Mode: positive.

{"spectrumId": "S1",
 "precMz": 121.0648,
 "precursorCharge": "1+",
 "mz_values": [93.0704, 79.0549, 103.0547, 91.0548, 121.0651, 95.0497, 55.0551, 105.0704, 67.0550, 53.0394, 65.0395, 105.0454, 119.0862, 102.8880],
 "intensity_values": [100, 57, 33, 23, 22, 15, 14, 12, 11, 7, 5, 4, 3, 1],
 "label": ["C7H9+ (CO lost)", "C6H7+ (C2H2O lost)", "C8H7+ (H2O lost)", "C7H7+ (CH2O lost)", "precursor", "C6H7O+ (C2H2 lost)", "C4H7+ (C4H2O lost)", "", "C5H7+ (C3H2O lost)", "C4H5+ (C4H4O lost)", "C5H5+ (C3H4O lost)", "", "", ""]}
Result: Composition C8H9O+; not identified further. Class: Benzene and substituted derivatives. tR 0.2 min.

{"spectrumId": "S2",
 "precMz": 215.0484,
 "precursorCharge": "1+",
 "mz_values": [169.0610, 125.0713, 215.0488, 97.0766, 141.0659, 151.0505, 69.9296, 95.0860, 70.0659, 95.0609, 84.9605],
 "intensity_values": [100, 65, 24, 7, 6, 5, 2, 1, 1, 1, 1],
 "label": ["C7H9N2O3+ (CH2S lost)", "C6H9N2O+ (C2H2O2S lost)", "precursor", "C5H9N2+", "C6H9N2O2+ (C2H2OS lost)", "C7H7N2O2+ (CH4OS lost)", "", "", "", "", ""]}
Result: Ion formula probably C8H11N2O3S+. tR 0.5 min.

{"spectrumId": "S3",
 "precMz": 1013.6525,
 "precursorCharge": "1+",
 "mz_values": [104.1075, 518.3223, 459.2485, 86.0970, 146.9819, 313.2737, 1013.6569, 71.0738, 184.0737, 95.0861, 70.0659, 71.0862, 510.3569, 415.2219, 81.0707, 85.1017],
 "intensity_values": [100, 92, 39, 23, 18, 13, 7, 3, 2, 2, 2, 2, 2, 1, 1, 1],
 "label": ["C5H14NO+", "", "", "C5H12N+", "C2H5NaO4P+", "C19H37O3+", "precursor", "", "", "", "", "", "", "", "", ""]}
Result: Composition C48H100N2NaO14P2+; not identified further. Class: Glycerophospholipids. tR 2.9 min.

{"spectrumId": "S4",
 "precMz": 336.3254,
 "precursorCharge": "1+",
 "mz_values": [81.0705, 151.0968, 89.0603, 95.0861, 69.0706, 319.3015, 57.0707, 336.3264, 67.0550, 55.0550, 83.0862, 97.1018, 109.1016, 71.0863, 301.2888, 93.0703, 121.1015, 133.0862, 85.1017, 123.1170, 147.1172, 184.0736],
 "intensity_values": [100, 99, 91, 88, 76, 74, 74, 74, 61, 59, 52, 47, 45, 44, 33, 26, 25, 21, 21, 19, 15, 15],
 "label": ["C6H9+", "", "", "C7H11+", "C5H9+", "C22H39O+ (NH3 lost)", "C4H9+", "precursor", "C5H7+", "C4H7+", "C6H11+", "C7H13+", "C8H13+", "C5H11+", "C22H37+ (H2O + NH3 lost)", "C7H9+", "C9H13+", "", "C6H13+", "C9H15+", "C11H15+", ""]}
Result: Composition C22H42NO+; not identified further. This ion alone may not settle the call. tR 3.1 min.

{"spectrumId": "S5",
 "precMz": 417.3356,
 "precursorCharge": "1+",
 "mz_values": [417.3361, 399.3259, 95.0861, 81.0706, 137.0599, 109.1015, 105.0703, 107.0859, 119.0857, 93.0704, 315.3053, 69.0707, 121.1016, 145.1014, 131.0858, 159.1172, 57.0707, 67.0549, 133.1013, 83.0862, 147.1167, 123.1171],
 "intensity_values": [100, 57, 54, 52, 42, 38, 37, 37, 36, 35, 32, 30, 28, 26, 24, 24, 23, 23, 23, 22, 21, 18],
 "label": ["precursor", "C27H43O2+ (H2O lost)", "C7H11+", "C6H9+", "C8H9O2+", "C8H13+", "C8H9+", "C8H11+", "C9H11+", "C7H9+", "", "C5H9+", "C9H13+", "C11H13+", "C10H11+", "C12H15+", "C4H9+", "C5H7+", "C10H13+", "C6H11+", "C11H15+", "C9H15+"]}
Result: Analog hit: 7alpha-Hydroxycholesterol | CC(C)CCCC(C)C1CCC2C3C(O)C=C4CC(O)CCC4(C)C3CCC12C | [M+H-H2O]+ | delta +31.9898 | +O2. (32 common, 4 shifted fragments) Ion formula C27H45O3+. Suggests two more oxygens. The link is tentative. tR 3.3 min.

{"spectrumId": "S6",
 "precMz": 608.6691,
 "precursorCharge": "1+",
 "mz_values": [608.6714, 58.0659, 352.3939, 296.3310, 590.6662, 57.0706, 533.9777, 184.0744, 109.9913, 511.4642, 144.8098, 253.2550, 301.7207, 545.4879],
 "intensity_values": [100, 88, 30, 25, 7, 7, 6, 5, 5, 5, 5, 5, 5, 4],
 "label": ["precursor", "C3H8N+", "C24H50N+", "C20H42N+", "", "C4H9+", "", "", "", "", "", "", "", ""]}
Result: Composition C41H86NO+; not identified further. tR 4.4 min.

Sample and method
Acquired on: Q Exactive Plus
Preparation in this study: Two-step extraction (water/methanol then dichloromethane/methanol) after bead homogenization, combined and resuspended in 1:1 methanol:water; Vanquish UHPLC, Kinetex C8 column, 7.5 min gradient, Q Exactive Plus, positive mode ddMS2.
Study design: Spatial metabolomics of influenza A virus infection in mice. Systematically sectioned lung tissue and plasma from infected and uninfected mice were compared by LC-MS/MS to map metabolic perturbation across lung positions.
Run type: pooled QC
Method: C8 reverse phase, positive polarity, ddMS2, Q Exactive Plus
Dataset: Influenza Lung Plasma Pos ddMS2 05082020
